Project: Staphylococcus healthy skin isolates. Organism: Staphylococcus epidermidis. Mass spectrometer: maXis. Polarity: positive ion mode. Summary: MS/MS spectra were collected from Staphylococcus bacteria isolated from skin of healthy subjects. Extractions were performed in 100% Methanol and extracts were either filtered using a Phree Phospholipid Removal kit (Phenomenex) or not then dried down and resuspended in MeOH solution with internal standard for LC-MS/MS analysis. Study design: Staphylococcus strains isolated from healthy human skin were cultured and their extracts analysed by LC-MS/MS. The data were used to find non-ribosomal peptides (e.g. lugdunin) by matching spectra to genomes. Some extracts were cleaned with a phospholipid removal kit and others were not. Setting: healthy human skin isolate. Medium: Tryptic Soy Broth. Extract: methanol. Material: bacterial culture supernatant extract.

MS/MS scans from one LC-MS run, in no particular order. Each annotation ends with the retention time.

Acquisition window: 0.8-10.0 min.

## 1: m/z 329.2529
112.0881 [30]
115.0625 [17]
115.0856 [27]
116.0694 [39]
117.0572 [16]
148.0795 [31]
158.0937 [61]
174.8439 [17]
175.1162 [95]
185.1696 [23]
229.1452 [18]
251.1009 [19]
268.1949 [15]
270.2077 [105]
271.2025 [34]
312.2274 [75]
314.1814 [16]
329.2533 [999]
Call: Likely formula C16H32N4O3 ([M+H]+, ion C16H33N4O3+). Likely class: Carboxylic acids and derivatives. Estimated probability 0.90. Observed at 3.9 min.
Peak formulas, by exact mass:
  329.2533 C16H33N4O3+ (precursor)
  312.2274 C16H30N3O3+ (NH3 lost)
  271.2025 C14H27N2O3+ (C2H6N2 lost)
  270.2077 C15H28NO3+ (CH5N3 lost)
  116.0694 C5H10NO2+
  115.0856 C5H11N2O+

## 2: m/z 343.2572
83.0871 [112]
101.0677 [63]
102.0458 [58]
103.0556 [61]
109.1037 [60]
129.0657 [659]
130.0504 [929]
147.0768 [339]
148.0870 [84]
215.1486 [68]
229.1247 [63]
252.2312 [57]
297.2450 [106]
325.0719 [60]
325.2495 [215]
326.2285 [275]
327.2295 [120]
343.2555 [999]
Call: Likely formula C18H34N2O4 ([M+H]+, ion C18H35N2O4+). Likely class: Carboxylic acids and derivatives. Estimated probability 0.93. Observed at 5.2 min.
Peak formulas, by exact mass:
  343.2555 C18H35N2O4+ (precursor)
  326.2285 C18H32NO4+ (NH3 lost)
  325.2495 C18H33N2O3+ (H2O lost)
  252.2312 C16H30NO+ (C2H5NO3 lost)
  147.0768 C5H11N2O3+
  130.0504 C5H8NO3+
  129.0657 C5H9N2O2+
  103.0556 C8H7+
  83.0871 C6H11+

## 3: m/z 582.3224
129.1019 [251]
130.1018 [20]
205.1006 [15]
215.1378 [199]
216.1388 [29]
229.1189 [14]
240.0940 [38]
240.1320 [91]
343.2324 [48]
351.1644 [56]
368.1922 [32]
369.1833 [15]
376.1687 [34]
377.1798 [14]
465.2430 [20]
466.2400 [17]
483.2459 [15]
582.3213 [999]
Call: Likely formula C26H43N7O8 ([M+H]+, ion C26H44N7O8+). Estimated probability 0.92. Observed at 1.0 min.
Peak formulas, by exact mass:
  582.3213 C26H44N7O8+ (precursor)
  483.2459 C22H35N4O8+ (C4H9N3 lost)
  240.0940 C5H14N5O6+
  215.1378 C10H19N2O3+
  205.1006 C16H13+
  129.1019 C6H13N2O+

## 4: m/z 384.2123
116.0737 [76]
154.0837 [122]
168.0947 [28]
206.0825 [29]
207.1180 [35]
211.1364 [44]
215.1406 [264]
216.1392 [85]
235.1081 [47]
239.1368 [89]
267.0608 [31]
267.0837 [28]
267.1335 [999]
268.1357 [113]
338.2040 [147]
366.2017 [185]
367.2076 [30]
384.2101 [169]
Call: Likely formula C18H29N3O6 ([M+H]+, ion C18H30N3O6+). Estimated probability 0.93. Observed at 3.6 min.
Peak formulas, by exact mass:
  384.2101 C18H30N3O6+ (precursor)
  366.2017 C18H28N3O5+ (H2O lost)
  338.2040 C17H28N3O4+ (CH2O2 lost)
  267.1335 C13H19N2O4+
  239.1368 C12H19N2O3+
  235.1081 C12H15N2O3+
  216.1392 C14H18NO+
  154.0837 C3H12N3O4+

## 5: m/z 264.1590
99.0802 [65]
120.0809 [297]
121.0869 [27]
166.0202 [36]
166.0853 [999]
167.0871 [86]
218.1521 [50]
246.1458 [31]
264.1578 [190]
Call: [M+H]+, C15H21NO3, CCCCCC(=O)NC(Cc1ccccc1)C(=O)O, Phe-C6:0 [level 2]. Observed at 4.3 min.
Peak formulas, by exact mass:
  264.1578 C15H22NO3+ (precursor)
  218.1521 C14H20NO+ (CH2O2 lost)
  166.0853 C9H12NO2+ (C6H10O lost)
  120.0809 C8H10N+ phenylalanine immonium
  99.0802 C6H11O+

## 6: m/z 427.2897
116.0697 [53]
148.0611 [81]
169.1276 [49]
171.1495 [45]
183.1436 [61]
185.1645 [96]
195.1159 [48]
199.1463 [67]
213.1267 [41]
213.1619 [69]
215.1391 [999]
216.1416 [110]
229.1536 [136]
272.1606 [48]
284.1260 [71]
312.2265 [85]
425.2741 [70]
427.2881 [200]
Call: Likely formula C21H38N4O5 ([M+H]+, ion C21H39N4O5+). Likely class: Polypeptides. Estimated probability 0.93. Observed at 2.7 min.
Structure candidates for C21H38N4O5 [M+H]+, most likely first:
  CC(C)CC(NC(=O)C(N)C(C)C)C(=O)N1CCCC1C(=O)NC(C(=O)O)C(C)C 0.10
  CCC(C)C(NC(=O)C(N)C(C)C)C(=O)N1CCCC1C(=O)NC(C(=O)O)C(C)C (in silico) 0.05
  something else 0.85
Peak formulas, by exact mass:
  427.2881 C21H39N4O5+ (precursor)
  312.2265 C16H30N3O3+
  284.1260 C12H18N3O5+
  272.1606 C12H22N3O4+
  229.1536 C11H21N2O3+
  215.1391 C10H19N2O3+
  213.1267 C15H17O+
  199.1463 C15H19+
  195.1159 C15H15+
  185.1645 C10H21N2O+
  171.1495 C9H19N2O+
  148.0611 C5H10NO4+
  116.0697 C5H10NO2+

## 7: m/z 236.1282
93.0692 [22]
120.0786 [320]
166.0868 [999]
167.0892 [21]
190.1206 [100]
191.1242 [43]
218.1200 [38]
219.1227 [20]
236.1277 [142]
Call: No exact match. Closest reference: N-acetylphenylalanine, CC(=O)NC(Cc1ccccc1)C(=O)O ([M+H]+ 208.0968), shifted by +28.0313 (+C2H4). Formula C13H17NO3, [M+H]+. The formula is firmer than the structure. Observed at 3.5 min.
Peak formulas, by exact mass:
  236.1277 C13H18NO3+ (precursor)
  190.1206 C12H16NO+ (CH2O2 lost)
  166.0868 C9H12NO2+ (C4H6O lost)
  93.0692 C7H9+

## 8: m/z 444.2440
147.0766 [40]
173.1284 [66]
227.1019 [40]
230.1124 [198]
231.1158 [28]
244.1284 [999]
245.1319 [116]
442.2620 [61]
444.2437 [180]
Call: Likely formula C19H33N5O7 ([M+H]+, ion C19H34N5O7+). Estimated probability 0.96. Observed at 1.6 min.
Structure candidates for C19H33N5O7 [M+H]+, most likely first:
  CCC(C)C(NC(=O)C(N)CO)C(=O)N1CCCC1C(=O)NC(CCC(N)=O)C(=O)O (in silico) 0.13
  CC(C)CC(NC(=O)C(N)CO)C(=O)N1CCCC1C(=O)NC(CCC(N)=O)C(=O)O (in silico) 0.06
  something else 0.81
Peak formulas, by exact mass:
  444.2437 C19H34N5O7+ (precursor)
  244.1284 C10H18N3O4+
  230.1124 C9H16N3O4+
  227.1019 C10H15N2O4+
  173.1284 C8H17N2O2+

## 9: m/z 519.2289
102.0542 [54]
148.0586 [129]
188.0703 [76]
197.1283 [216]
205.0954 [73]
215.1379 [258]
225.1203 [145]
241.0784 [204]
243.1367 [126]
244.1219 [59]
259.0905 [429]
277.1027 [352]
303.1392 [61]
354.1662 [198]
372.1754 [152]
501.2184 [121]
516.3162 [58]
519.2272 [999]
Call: Likely formula C21H34N4O11 ([M+H]+, ion C21H35N4O11+). Estimated probability 0.96. Observed at 1.1 min.
Peak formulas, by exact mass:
  519.2272 C21H35N4O11+ (precursor)
  501.2184 C21H33N4O10+ (H2O lost)
  372.1754 C16H26N3O7+
  354.1662 C16H24N3O6+
  303.1392 C9H23N2O9+
  277.1027 C10H17N2O7+
  243.1367 C16H19O2+
  225.1203 C6H17N4O5+
  215.1379 C10H19N2O3+
  205.0954 C11H13N2O2+
  197.1283 C10H17N2O2+
  188.0703 C11H10NO2+
  102.0542 C4H8NO2+

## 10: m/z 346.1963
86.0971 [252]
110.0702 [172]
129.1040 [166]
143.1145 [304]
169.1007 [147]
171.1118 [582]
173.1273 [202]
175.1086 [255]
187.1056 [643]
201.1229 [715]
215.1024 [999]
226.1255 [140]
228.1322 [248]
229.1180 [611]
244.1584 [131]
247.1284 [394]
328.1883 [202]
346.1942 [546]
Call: Likely formula C15H27N3O6 ([M+H]+, ion C15H28N3O6+). Estimated probability 0.95. Observed at 2.3 min.
Structure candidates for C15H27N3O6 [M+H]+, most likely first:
  Val-Asp-Leu, CC(C)CC(NC(=O)C(CC(=O)O)NC(=O)C(N)C(C)C)C(=O)O 0.07
  Leu-Asp-Val, CC(C)CC(N)C(=O)NC(CC(=O)O)C(=O)NC(C(=O)O)C(C)C 0.06
  Val-Asp-Ile, CCC(C)C(NC(=O)C(CC(=O)O)NC(=O)C(N)C(C)C)C(=O)O 0.05
  something else 0.82
Peak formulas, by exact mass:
  346.1942 C15H28N3O6+ (precursor)
  328.1883 C15H26N3O5+ (H2O lost)
  247.1284 C10H19N2O5+ (C5H9NO lost)
  229.1180 C10H17N2O4+
  228.1322 C10H18N3O3+
  226.1255 C8H20NO6+
  215.1024 C9H15N2O4+
  201.1229 C9H17N2O3+
  187.1056 C8H15N2O3+
  175.1086 C7H15N2O3+
  173.1273 C8H17N2O2+
  171.1118 C8H15N2O2+
  169.1007 C13H13+
  129.1040 C6H13N2O+
  110.0702 C5H8N3+
  86.0971 C5H12N+

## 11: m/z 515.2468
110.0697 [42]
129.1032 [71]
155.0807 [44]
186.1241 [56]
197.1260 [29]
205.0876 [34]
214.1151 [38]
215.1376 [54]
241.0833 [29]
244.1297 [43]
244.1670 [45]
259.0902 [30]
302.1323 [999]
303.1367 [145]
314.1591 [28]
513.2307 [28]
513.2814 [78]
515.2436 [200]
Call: Likely formula C21H34N6O9 ([M+H]+, ion C21H35N6O9+). Estimated probability 0.92. Observed at 1.1 min.
Structure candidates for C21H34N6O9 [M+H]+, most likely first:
  CC(C)C(NC(=O)C(N)CC(N)=O)C(=O)N1CCCC1C(=O)NCC(=O)NC(CCC(=O)O)C(=O)O (in silico) 0.13
  something else 0.87
Peak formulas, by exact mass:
  515.2436 C21H35N6O9+ (precursor)
  244.1297 C10H18N3O4+
  215.1376 C10H19N2O3+
  186.1241 C8H16N3O2+
  155.0807 C7H11N2O2+
  129.1032 C6H13N2O+
  110.0697 C5H8N3+

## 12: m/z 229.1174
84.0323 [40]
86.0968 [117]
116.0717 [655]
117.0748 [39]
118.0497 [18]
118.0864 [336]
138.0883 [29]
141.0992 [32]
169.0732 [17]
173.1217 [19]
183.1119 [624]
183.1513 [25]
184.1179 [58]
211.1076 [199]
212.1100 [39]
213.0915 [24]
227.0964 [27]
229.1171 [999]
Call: The ion is C10H17N2O4+. Likely class: Carboxylic acids and derivatives. Possibly formed in the source. Estimated probability 1.00. Observed at 1.5 min.
Peak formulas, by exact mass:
  229.1171 C10H17N2O4+ (precursor)
  211.1076 C10H15N2O3+ (H2O lost)
  183.1119 C9H15N2O2+ (CH2O2 lost)
  118.0864 C5H12NO2+
  116.0717 C5H10NO2+
  86.0968 C5H12N+

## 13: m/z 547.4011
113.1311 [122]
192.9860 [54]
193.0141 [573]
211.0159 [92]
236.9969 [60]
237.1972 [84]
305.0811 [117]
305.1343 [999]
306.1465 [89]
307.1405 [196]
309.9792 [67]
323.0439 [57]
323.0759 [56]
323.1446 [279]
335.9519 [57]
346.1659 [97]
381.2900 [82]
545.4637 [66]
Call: Likely formula C33H54O6 ([M+H]+, ion C33H55O6+). Likely class: Benzene and substituted derivatives. Estimated probability 0.90. Observed at 9.9 min.
Structure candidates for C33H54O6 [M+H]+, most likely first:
  Tris(2-ethylhexyl)trimellitate, CCCCC(CC)COC(=O)c1ccc(C(=O)OCC(CC)CCCC)c(C(=O)OCC(CC)CCCC)c1 0.42
  trioctyl benzene-1,2,4-tricarboxylate, CCCCCCCCOC(=O)c1ccc(C(=O)OCCCCCCCC)c(C(=O)OCCCCCCCC)c1 0.23
  CCCCCC(C)COC(=O)c1ccc(C(=O)OCCC(C)CCCC)c(C(=O)OCCCCC(C)CC)c1 0.05
  something else 0.30
Peak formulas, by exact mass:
  305.1343 C17H21O5+
  193.0141 C9H5O5+
  113.1311 C8H17+

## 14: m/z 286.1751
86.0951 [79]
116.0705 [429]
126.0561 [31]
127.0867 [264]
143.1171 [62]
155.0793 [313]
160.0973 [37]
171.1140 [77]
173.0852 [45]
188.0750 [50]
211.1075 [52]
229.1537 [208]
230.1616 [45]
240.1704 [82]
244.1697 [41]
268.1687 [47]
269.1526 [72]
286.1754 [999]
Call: Likely formula C13H23N3O4 ([M+H]+, ion C13H24N3O4+). Likely class: Polypeptides. Estimated probability 0.94. Observed at 1.2 min.
Structure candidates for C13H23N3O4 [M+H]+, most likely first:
  Gly-Pro-Ile, CCC(C)C(NC(=O)C1CCCN1C(=O)CN)C(=O)O 0.20
  Gly-Pro-Leu, CC(C)CC(NC(=O)C1CCCN1C(=O)CN)C(=O)O 0.17
  something else 0.63
Peak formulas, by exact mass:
  286.1754 C13H24N3O4+ (precursor)
  240.1704 C12H22N3O2+ (CH2O2 lost)
  229.1537 C11H21N2O3+ (C2H3NO lost)
  211.1075 C10H15N2O3+ (C3H9NO lost)
  171.1140 C8H15N2O2+
  160.0973 C7H14NO3+
  143.1171 C7H15N2O+
  127.0867 C6H11N2O+
  126.0561 C6H8NO2+
  116.0705 C5H10NO2+
  86.0951 C5H12N+

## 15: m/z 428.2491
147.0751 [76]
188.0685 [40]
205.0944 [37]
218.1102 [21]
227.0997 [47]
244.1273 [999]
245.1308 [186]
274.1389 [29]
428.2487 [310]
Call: Likely formula C19H33N5O6 ([M+H]+, ion C19H34N5O6+). Likely class: Polypeptides. Estimated probability 0.97. Observed at 1.0 min.
Structure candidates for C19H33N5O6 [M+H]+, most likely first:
  CCC(C)C(NC(=O)C(C)N)C(=O)N1CCCC1C(=O)NC(CCC(N)=O)C(=O)O (in silico) 0.14
  CC(C)CC(NC(=O)C(C)N)C(=O)N1CCCC1C(=O)NC(CCC(N)=O)C(=O)O (in silico) 0.09
  something else 0.77
Peak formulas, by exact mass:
  428.2487 C19H34N5O6+ (precursor)
  147.0751 C5H11N2O3+

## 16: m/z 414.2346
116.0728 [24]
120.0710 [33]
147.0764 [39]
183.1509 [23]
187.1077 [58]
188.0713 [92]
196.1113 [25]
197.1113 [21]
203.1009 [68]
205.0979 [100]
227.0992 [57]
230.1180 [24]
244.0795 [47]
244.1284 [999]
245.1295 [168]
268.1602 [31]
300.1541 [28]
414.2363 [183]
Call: Likely formula C18H31N5O6 ([M+H]+, ion C18H32N5O6+). Likely class: Polypeptides. Estimated probability 0.95. Observed at 1.2 min.
Structure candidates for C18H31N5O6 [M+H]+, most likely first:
  CC(N)C(=O)NC(C(=O)N1CCCC1C(=O)NC(CCC(N)=O)C(=O)O)C(C)C (in silico) 0.06
  CCC(C)C(NC(=O)CN)C(=O)N1CCCC1C(=O)NC(CCC(N)=O)C(=O)O (in silico) 0.06
  CC(C)CC(NC(=O)CN)C(=O)N1CCCC1C(=O)NC(CCC(N)=O)C(=O)O (in silico) 0.04
  something else 0.84
Peak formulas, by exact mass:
  414.2363 C18H32N5O6+ (precursor)
  244.1284 C10H18N3O4+
  244.0795 C10H14NO6+
  227.0992 C5H15N4O6+
  205.0979 C11H13N2O2+
  188.0713 C11H10NO2+
  187.1077 C8H15N2O3+

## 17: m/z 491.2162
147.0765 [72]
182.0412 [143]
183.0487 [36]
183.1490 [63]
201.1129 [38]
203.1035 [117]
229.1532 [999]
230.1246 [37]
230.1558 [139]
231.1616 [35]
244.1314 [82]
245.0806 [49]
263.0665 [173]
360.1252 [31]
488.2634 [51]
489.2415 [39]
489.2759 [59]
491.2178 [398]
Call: Likely formula C20H34N4O8S ([M+H]+, ion C20H35N4O8S+). Likely class: Polypeptides. Estimated probability 0.90. Observed at 1.6 min.
Structure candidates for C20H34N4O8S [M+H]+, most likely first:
  CC(C)CC(NC(=O)C1CCCN1C(=O)C(CC(=O)O)NC(=O)C(N)CCS(C)=O)C(=O)O (in silico) 0.06
  CCC(C)C(NC(=O)C1CCCN1C(=O)C(CCS(C)=O)NC(=O)C(N)CC(=O)O)C(=O)O (in silico) 0.05
  something else 0.89
Peak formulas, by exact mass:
  491.2178 C20H35N4O8S+ (precursor)
  229.1532 C11H21N2O3+
  203.1035 C8H15N2O4+
  183.1490 C10H19N2O+
  182.0412 C3H8N3O6+
  147.0765 C5H11N2O3+

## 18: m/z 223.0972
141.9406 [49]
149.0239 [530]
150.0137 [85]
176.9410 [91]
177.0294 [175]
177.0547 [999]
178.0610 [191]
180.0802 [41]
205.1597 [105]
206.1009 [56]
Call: C12H14O4, seen as [M+H]+; assigned to Diethyl phthalate, CCOC(=O)c1ccccc1C(=O)OCC. Estimated probability 0.91. Observed at 4.7 min.
Structure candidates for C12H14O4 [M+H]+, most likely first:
  Diethyl phthalate, CCOC(=O)c1ccccc1C(=O)OCC 0.91
  something else 0.09
Peak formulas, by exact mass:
  177.0547 C10H9O3+ (C2H6O lost)
  149.0239 C8H5O3+ (C4H10O lost)

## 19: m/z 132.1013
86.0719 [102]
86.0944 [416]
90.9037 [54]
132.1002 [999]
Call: Likely formula C6H13NO2 ([M+H]+, ion C6H14NO2+). Estimated probability 0.93. Observed at 6.0 min.
Structure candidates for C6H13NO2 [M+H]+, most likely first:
  Isoleucine, CCC(C)C(N)C(=O)O 0.30
  Leucine, CC(C)CC(N)C(=O)O 0.05
  something else 0.65
Peak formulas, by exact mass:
  132.1002 C6H14NO2+ (precursor)
  86.0944 C5H12N+ (CH2O2 lost)

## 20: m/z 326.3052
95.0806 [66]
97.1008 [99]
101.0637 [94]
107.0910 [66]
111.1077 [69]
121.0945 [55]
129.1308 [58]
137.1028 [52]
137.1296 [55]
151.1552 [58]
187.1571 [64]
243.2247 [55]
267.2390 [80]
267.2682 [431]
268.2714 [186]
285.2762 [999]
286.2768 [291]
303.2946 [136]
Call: The ion is C20H40NO2+. Estimated probability 0.98. Observed at 8.2 min.
Peak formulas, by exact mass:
  285.2762 C18H37O2+ (C2H3N lost)
  267.2682 C18H35O+ (C2H5NO lost)
  97.1008 C7H13+

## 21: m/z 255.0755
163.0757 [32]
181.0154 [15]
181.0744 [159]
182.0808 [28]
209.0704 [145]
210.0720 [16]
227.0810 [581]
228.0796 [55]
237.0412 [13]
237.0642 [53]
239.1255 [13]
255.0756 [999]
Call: Likely formula C14H10N2O3 ([M+H]+, ion C14H11N2O3+). Estimated probability 0.98. Observed at 4.0 min.
Structure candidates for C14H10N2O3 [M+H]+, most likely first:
  9H-Pyrido(3,4-b)indole-3-carboxylic acid, 1-acetyl-, CC(=O)c1nc(C(=O)O)cc2c1[nH]c1ccccc12 0.15
  O=C(O)c1cc2c([nH]c3ccccc32)c(C=CO)n1 (in silico) 0.10
  something else 0.75
Peak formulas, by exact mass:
  255.0756 C14H11N2O3+ (precursor)
  237.0642 C14H9N2O2+ (H2O lost)
  227.0810 C13H11N2O2+ (CO lost)
  209.0704 C13H9N2O+ (CH2O2 lost)
  181.0744 C12H9N2+ (C2H2O3 lost)

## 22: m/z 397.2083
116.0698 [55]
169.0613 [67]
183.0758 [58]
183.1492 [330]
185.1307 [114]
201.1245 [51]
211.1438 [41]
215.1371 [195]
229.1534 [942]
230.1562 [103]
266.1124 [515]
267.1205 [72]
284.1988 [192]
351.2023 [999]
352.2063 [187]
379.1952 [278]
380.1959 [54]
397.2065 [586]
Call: Likely formula C18H28N4O6 ([M+H]+, ion C18H29N4O6+). Estimated probability 0.93. Observed at 2.5 min.
Structure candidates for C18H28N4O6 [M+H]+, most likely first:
  CCC(C)C(NC(=O)C1CCCN1C(=O)CNC(=O)C1CCC(=O)N1)C(=O)O (in silico) 0.18
  CC(C)CC(NC(=O)C1CCCN1C(=O)CNC(=O)C1CCC(=O)N1)C(=O)O (in silico) 0.05
  something else 0.77
Peak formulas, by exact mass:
  397.2065 C18H29N4O6+ (precursor)
  379.1952 C18H27N4O5+ (H2O lost)
  351.2023 C17H27N4O4+ (CH2O2 lost)
  266.1124 C12H16N3O4+
  229.1534 C11H21N2O3+
  215.1371 C10H19N2O3+
  211.1438 C11H19N2O2+
  201.1245 C9H17N2O3+
  185.1307 C14H17+
  183.1492 C10H19N2O+
  183.0758 C8H11N2O3+
  169.0613 C7H9N2O3+
  116.0698 C5H10NO2+

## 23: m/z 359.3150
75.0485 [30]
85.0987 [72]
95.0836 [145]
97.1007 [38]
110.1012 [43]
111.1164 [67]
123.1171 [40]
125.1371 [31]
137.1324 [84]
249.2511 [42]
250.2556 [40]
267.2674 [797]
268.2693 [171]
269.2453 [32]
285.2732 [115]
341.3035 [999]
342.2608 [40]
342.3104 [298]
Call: The ion is C21H43O4+. Estimated probability 1.00. Observed at 7.9 min.
Peak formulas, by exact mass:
  341.3035 C21H41O3+ (H2O lost)
  267.2674 C18H35O+ (C3H8O3 lost)
  137.1324 C10H17+
  111.1164 C8H15+
  95.0836 C7H11+

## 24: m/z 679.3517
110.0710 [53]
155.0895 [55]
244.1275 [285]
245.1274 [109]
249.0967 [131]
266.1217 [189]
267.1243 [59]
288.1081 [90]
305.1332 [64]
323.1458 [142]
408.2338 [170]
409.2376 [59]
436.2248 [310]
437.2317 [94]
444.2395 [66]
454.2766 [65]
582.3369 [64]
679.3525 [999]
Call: Likely formula C29H46N10O9 ([M+H]+, ion C29H47N10O9+). Likely class: Polypeptides. Estimated probability 0.93. Observed at 1.3 min.
Structure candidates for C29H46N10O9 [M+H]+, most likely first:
  CC(C)CC(NC(=O)CNC(=O)C(CCC(N)=O)NC(=O)C(N)Cc1cnc[nH]1)C(=O)N1CCCC1C(=O)NC(CCC(N)=O)C(=O)O 0.46
  CCC(C)C(NC(=O)CNC(=O)C(CCC(N)=O)NC(=O)C(N)Cc1cnc[nH]1)C(=O)N1CCCC1C(=O)NC(CCC(N)=O)C(=O)O (in silico) 0.05
  something else 0.49
Peak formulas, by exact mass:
  679.3525 C29H47N10O9+ (precursor)
  582.3369 C25H44N9O7+ (C4H3NO2 lost)
  110.0710 C5H8N3+

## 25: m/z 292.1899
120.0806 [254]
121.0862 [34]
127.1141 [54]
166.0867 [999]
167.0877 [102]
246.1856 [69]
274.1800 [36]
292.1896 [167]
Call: C17H25NO3, [M+H]+: Phe-C8:0 or an isomer (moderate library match). c1ccccc1CC(NC(=O)CCCCCCC)C(=O)O. Observed at 5.0 min.
Peak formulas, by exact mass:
  292.1896 C17H26NO3+ (precursor)
  246.1856 C16H24NO+ (CH2O2 lost)
  166.0867 C9H12NO2+
  120.0806 C8H10N+
